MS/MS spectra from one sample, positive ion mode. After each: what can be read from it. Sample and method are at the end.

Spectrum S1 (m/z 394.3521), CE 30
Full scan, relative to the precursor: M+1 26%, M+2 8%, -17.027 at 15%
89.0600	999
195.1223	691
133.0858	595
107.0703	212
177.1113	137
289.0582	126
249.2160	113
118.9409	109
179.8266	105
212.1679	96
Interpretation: Fragments: 195.1223 C8H19O5+, 107.0703 C4H11O3+. Likely formula C21H44O5 ([M+NH4]+, ion C21H48NO5+). Class: Organooxygen compounds. Eluted at 1061 s.
Possible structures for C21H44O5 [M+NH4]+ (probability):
2-[2-[2-(2-tridecoxyethoxy)ethoxy]ethoxy]ethanol, CCCCCCCCCCCCCOCCOCCOCCOCCO: 9%
2-[2-[2-(2-tridecan-7-yloxyethoxy)ethoxy]ethoxy]ethanol, CCCCCCC(CCCCCC)OCCOCCOCCOCCO: 6%
CCCCCCCCCCCC(C)OCCOCCOCCOCCO (in silico): 4%
other: 81%

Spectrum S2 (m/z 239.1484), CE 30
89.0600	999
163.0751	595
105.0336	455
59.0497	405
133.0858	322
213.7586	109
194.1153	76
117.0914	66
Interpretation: The ion is C10H23O6+. May be an in-source fragment. Eluted at 1061 s.

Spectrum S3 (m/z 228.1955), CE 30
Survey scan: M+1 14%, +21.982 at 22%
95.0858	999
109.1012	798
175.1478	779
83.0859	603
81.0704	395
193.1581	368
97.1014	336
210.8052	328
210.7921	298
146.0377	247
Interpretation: The ion is C13H26NO2+. Class: Fatty Acyls. Eluted at 1062 s.

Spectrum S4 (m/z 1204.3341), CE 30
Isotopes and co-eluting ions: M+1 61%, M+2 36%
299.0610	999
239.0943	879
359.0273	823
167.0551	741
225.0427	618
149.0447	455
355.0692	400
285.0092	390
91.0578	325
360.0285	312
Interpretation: No annotation. Eluted at 1064 s.

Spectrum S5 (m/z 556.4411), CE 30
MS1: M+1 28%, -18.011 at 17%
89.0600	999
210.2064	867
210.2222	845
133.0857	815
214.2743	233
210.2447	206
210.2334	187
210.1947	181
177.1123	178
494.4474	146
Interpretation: The ion is C28H62NO9+. Class: Organooxygen compounds. Eluted at 1064 s.

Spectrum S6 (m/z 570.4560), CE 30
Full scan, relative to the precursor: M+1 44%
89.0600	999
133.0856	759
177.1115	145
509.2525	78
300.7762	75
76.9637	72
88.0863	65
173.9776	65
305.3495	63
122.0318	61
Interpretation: Likely formula C29H60O9 ([M+NH4]+, ion C29H64NO9+). Class: Organooxygen compounds. Eluted at 1067 s.
Possible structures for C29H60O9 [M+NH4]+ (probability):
CCCCCCCCCCCC(C)OCCOCCOCCOCCOCCOCCOCCOCCO: 26%
CCCCCCCCCCCCCOCCOCCOCCOCCOCCOCCOCCOCCO: 14%
CCCCCCCCCCC(CC)OCCOCCOCCOCCOCCOCCOCCOCCO (in silico): 4%
CCCCCCC(CCCCCC)OCCOCCOCCOCCOCCOCCOCCOCCO (in silico): 3%
other: 53%

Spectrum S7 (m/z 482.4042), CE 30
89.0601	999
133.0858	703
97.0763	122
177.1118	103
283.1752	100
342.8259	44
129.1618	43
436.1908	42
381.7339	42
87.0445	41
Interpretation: Likely formula C25H52O7 ([M+NH4]+, ion C25H56NO7+). Class: Organooxygen compounds. Eluted at 1077 s.
Possible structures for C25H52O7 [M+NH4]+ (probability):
CCCCCCCCCCCCCOCCOCCOCCOCCOCCOCCO: 28%
CCCCCCCCCCCC(C)OCCOCCOCCOCCOCCOCCO (in silico): 6%
other: 66%

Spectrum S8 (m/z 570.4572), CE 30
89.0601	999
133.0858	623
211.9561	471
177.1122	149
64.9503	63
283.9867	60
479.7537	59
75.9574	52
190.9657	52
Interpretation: Likely formula C29H60O9 ([M+NH4]+, ion C29H64NO9+). Class: Organooxygen compounds. Eluted at 1078 s.
Possible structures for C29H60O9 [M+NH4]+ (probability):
CCCCCCCCCCCC(C)OCCOCCOCCOCCOCCOCCOCCOCCO: 26%
CCCCCCCCCCCCCOCCOCCOCCOCCOCCOCCOCCOCCO: 14%
CCCCCCCCCCC(CC)OCCOCCOCCOCCOCCOCCOCCOCCO (in silico): 4%
CCCCCCC(CCCCCC)OCCOCCOCCOCCOCCOCCOCCOCCO (in silico): 3%
other: 53%

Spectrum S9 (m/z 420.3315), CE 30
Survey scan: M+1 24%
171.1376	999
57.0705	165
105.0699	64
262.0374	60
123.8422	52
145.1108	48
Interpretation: Assigned ions: 171.1376 C10H19O2+, 105.0699 C8H9+, 57.0705 C4H9+. Likely formula C22H42O6 ([M+NH4]+, ion C22H46NO6+). Eluted at 1080 s.
Possible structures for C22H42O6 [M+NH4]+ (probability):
Triethylene glycol bis(2-ethylhexanoate), CCCCC(CC)C(=O)OCCOCCOCCOC(=O)C(CC)CCCC: 22%
other: 78%

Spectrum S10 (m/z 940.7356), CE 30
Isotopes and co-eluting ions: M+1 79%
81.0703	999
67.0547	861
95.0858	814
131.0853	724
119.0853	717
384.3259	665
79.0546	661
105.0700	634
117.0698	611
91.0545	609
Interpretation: Peaks explained: 384.3259 C26H42NO+, 131.0853 C10H11+, 119.0853 C9H11+, 95.0858 C7H11+, 81.0703 C6H9+, 67.0547 C5H7+. The ion is C61H98NO6+. Class: Glycerolipids. Eluted at 1081 s.

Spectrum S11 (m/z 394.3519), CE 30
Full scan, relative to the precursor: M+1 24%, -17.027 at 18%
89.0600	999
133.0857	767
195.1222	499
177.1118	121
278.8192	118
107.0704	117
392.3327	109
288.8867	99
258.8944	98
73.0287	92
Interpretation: Fragments: 195.1222 C8H19O5+, 107.0704 C4H11O3+, 73.0287 C3H5O2+. Likely formula C21H44O5 ([M+NH4]+, ion C21H48NO5+). Class: Organooxygen compounds. Eluted at 1082 s.
Possible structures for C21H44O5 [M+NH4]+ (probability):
2-[2-[2-(2-tridecoxyethoxy)ethoxy]ethoxy]ethanol, CCCCCCCCCCCCCOCCOCCOCCOCCO: 16%
CCCCCCCCCCCC(C)OCCOCCOCCOCCO (in silico): 3%
other: 81%

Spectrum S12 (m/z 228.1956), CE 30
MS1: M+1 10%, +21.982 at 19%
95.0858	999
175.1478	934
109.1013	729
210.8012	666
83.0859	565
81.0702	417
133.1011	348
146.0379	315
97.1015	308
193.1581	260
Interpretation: Fragments: 175.1478 C13H19+, 109.1013 C8H13+, 95.0858 C7H11+. The ion is C13H26NO2+. Class: Fatty Acyls. Eluted at 1082 s.

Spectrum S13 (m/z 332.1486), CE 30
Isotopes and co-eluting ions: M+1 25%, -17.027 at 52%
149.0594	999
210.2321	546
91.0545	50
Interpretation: The ion is C18H22NO5+. Eluted at 1084 s.

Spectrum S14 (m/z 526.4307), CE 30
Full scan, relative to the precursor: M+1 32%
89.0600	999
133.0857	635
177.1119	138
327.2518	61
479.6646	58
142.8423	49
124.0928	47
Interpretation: Likely formula C27H56O8 ([M+NH4]+, ion C27H60NO8+). Class: Organooxygen compounds. Eluted at 1088 s.
Possible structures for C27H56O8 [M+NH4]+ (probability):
CCCCCCCCCCCCCOCCOCCOCCOCCOCCOCCOCCO: 19%
CCCCCCCCCCCC(C)OCCOCCOCCOCCOCCOCCOCCO (in silico): 10%
other: 71%

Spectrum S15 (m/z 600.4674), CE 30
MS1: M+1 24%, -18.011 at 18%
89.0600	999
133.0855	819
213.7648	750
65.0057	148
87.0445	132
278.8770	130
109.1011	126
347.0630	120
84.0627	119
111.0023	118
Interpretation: [M+NH4]+ of C30H62O10: Polidocanol, CCCCCCCCCCCCOCCOCCOCCOCCOCCOCCOCCOCCOCCO, or an isomer much like it. Class: Organooxygen compounds. Eluted at 1088 s.
Possible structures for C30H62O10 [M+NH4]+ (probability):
Polidocanol, CCCCCCCCCCCCOCCOCCOCCOCCOCCOCCOCCOCCOCCO: 44%
CCCCCCOCCOCCOCCOCCOCCOCCOCCOCCOCCOCCCCCC: 9%
CCCCCCCOCCOCCOCCOCCOCCOCCOCCOCCOCCOCCCCC: 5%
other: 42%

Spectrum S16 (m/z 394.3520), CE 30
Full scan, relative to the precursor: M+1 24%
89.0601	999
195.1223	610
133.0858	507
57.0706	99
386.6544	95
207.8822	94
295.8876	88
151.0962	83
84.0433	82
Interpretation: Assigned ions: 195.1223 C8H19O5+, 151.0962 C6H15O4+, 57.0706 C4H9+. Likely formula C21H44O5 ([M+NH4]+, ion C21H48NO5+). Class: Organooxygen compounds. Eluted at 1092 s.
Possible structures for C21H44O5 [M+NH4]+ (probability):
2-[2-[2-(2-tridecoxyethoxy)ethoxy]ethoxy]ethanol, CCCCCCCCCCCCCOCCOCCOCCOCCO: 9%
2-[2-[2-(2-tridecan-7-yloxyethoxy)ethoxy]ethoxy]ethanol, CCCCCCC(CCCCCC)OCCOCCOCCOCCO: 6%
CCCCCCCCCCCC(C)OCCOCCOCCOCCO (in silico): 4%
other: 81%

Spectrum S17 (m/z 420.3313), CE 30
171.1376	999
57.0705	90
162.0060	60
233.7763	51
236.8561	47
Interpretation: The ion is C22H46NO6+. Eluted at 1093 s.
Possible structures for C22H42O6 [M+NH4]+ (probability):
Triethylene glycol bis(2-ethylhexanoate), CCCCC(CC)C(=O)OCCOCCOCCOC(=O)C(CC)CCCC: 18%
2-[2-[2-(2-ethylhexanoyloxy)ethoxy]ethoxy]ethyl octanoate, CCCCCCCC(=O)OCCOCCOCCOC(=O)C(CC)CCCC: 5%
other: 77%

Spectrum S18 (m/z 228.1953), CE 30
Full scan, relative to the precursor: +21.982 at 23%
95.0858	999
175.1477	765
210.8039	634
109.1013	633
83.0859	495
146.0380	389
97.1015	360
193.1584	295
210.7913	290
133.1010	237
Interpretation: Main product ions: 175.1477 C13H19+, 95.0858 C7H11+. The ion is C13H26NO2+. Eluted at 1093 s.

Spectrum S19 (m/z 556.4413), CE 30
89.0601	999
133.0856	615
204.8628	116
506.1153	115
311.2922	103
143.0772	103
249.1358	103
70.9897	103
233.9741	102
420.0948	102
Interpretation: Likely formula C28H58O9 ([M+NH4]+, ion C28H62NO9+). Class: Organooxygen compounds. Eluted at 1097 s.
Possible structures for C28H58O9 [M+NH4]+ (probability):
Octaethylene glycol monododecyl ether, CCCCCCCCCCCCOCCOCCOCCOCCOCCOCCOCCOCCO: 45%
CCCCCCOCCOCCOCCOCCOCCOCCOCCOCCOCCCCCC: 3%
other: 52%

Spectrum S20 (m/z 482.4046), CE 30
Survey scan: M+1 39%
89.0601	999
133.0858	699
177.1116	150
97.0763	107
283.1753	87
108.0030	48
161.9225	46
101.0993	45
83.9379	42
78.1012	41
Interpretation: Likely formula C25H52O7 ([M+NH4]+, ion C25H56NO7+). Class: Organooxygen compounds. Eluted at 1098 s.
Possible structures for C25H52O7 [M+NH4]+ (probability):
CCCCCCCCCCCCCOCCOCCOCCOCCOCCOCCO: 28%
CCCCCCCCCCCC(C)OCCOCCOCCOCCOCCOCCO (in silico): 6%
other: 66%

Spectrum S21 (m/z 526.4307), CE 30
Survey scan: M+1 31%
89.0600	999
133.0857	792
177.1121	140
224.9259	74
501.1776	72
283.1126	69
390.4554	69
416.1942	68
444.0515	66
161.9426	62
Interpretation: Likely formula C27H56O8 ([M+NH4]+, ion C27H60NO8+). Class: Organooxygen compounds. Eluted at 1098 s.
Possible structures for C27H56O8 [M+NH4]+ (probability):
CCCCCCCCCCCCCOCCOCCOCCOCCOCCOCCOCCO: 19%
CCCCCCCCCCCC(C)OCCOCCOCCOCCOCCOCCOCCO (in silico): 10%
other: 71%

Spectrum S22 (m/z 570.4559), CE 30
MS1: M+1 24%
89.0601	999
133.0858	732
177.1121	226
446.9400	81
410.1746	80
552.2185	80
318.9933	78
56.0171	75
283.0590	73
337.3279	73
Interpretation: Peaks explained: 133.0858 C6H13O3+, 89.0601 C4H9O2+. Likely formula C29H60O9 ([M+NH4]+, ion C29H64NO9+). Class: Organooxygen compounds. Eluted at 1099 s.
Possible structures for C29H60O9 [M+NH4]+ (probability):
CCCCCCCCCCCC(C)OCCOCCOCCOCCOCCOCCOCCOCCO: 26%
CCCCCCCCCCCCCOCCOCCOCCOCCOCCOCCOCCOCCO: 14%
CCCCCCCCCCC(CC)OCCOCCOCCOCCOCCOCCOCCOCCO (in silico): 4%
CCCCCCC(CCCCCC)OCCOCCOCCOCCOCCOCCOCCOCCO (in silico): 3%
other: 53%

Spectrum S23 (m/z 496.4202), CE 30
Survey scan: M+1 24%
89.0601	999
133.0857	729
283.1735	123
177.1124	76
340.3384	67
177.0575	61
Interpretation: Likely formula C26H54O7 ([M+NH4]+, ion C26H58NO7+). Class: Organooxygen compounds. Eluted at 1101 s.
Possible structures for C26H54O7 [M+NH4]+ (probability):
3,6,9,12,15,18-Hexaoxadotriacontan-1-ol, CCCCCCCCCCCCCCOCCOCCOCCOCCOCCOCCO: 30%
CCCCCCCCCCCCC(C)OCCOCCOCCOCCOCCOCCO (in silico): 7%
other: 63%

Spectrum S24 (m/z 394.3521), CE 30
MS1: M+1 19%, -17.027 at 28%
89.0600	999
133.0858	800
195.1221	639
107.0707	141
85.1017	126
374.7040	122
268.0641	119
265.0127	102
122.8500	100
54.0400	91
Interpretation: Likely formula C21H44O5 ([M+NH4]+, ion C21H48NO5+). Class: Organooxygen compounds. Eluted at 1102 s.
Possible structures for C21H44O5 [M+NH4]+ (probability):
2-[2-[2-(2-tridecoxyethoxy)ethoxy]ethoxy]ethanol, CCCCCCCCCCCCCOCCOCCOCCOCCO: 9%
2-[2-[2-(2-tridecan-7-yloxyethoxy)ethoxy]ethoxy]ethanol, CCCCCCC(CCCCCC)OCCOCCOCCOCCO: 6%
CCCCCCCCCCCC(C)OCCOCCOCCOCCO (in silico): 4%
other: 81%

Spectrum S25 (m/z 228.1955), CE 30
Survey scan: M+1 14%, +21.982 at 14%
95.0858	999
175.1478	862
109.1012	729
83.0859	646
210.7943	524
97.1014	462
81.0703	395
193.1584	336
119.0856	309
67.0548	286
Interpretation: Assigned ions: 175.1478 C13H19+, 95.0858 C7H11+. The ion is C13H26NO2+. Class: Fatty Acyls. Eluted at 1103 s.

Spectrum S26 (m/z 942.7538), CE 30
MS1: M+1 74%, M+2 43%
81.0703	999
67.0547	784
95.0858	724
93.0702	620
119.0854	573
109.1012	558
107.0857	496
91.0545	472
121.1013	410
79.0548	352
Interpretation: Likely formula C61H96O6 ([M+NH4]+, ion C61H100NO6+). Class: Glycerolipids. Eluted at 1106 s.

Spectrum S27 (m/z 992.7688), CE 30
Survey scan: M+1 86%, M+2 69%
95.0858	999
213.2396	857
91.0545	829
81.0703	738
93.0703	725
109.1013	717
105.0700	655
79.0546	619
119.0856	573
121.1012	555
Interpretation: Fragment formulas: 109.1013 C8H13+, 105.0700 C8H9+, 95.0858 C7H11+, 93.0703 C7H9+, 91.0545 C7H7+, 81.0703 C6H9+. Likely formula C65H98O6 ([M+NH4]+, ion C65H102NO6+). Class: Glycerolipids. Eluted at 1108 s.

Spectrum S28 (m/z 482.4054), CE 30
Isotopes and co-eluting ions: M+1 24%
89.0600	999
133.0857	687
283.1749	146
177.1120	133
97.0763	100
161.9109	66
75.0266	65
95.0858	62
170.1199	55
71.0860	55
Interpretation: Likely formula C25H52O7 ([M+NH4]+, ion C25H56NO7+). Class: Organooxygen compounds. Eluted at 1108 s.
Possible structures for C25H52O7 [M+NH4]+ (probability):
CCCCCCCCCCCCCOCCOCCOCCOCCOCCOCCO: 50%
other: 50%

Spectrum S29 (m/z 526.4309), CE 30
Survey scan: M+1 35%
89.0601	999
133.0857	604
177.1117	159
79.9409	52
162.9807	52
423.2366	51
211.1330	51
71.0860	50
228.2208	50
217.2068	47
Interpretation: Fragment formulas: 211.1330 C12H19O3+, 71.0860 C5H11+. Likely formula C27H56O8 ([M+NH4]+, ion C27H60NO8+). Class: Organooxygen compounds. Eluted at 1109 s.
Possible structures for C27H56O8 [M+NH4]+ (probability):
CCCCCCCCCCCCCOCCOCCOCCOCCOCCOCCOCCO: 19%
CCCCCCCCCCCC(C)OCCOCCOCCOCCOCCOCCOCCO (in silico): 10%
other: 71%

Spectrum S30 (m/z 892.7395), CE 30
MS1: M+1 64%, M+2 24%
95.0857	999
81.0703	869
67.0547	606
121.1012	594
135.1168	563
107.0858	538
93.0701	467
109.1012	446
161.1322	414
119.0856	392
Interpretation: Likely formula C57H94O6 ([M+NH4]+, ion C57H98NO6+). Class: Glycerolipids. Eluted at 1109 s.

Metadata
Acquired on: Thermo Q Exactive HF-X Orbitrap
Preparation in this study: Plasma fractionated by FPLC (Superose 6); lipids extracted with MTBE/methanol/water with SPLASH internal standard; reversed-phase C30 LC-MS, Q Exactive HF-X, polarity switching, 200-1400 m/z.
Study design: Lipidomics of plasma lipoprotein fractions separated by size exclusion chromatography from transgenic mice carrying human PNPLA3 I148M or wild-type PNPLA3. The aim is to compare triglyceride abundance across VLDL fractions to assess VLDL secretion differences.
Run type: pooled QC
Method: reversed phase C30, polarity switching
Sample metadata: sec fraction: QC Pool; material: Blood (plasma)
Data set: Lipidomics characterization from plasma VLDL fractions isolated from human PNPLA3 wild type and human PNPLA3(I148M) knock in mice.
Accession: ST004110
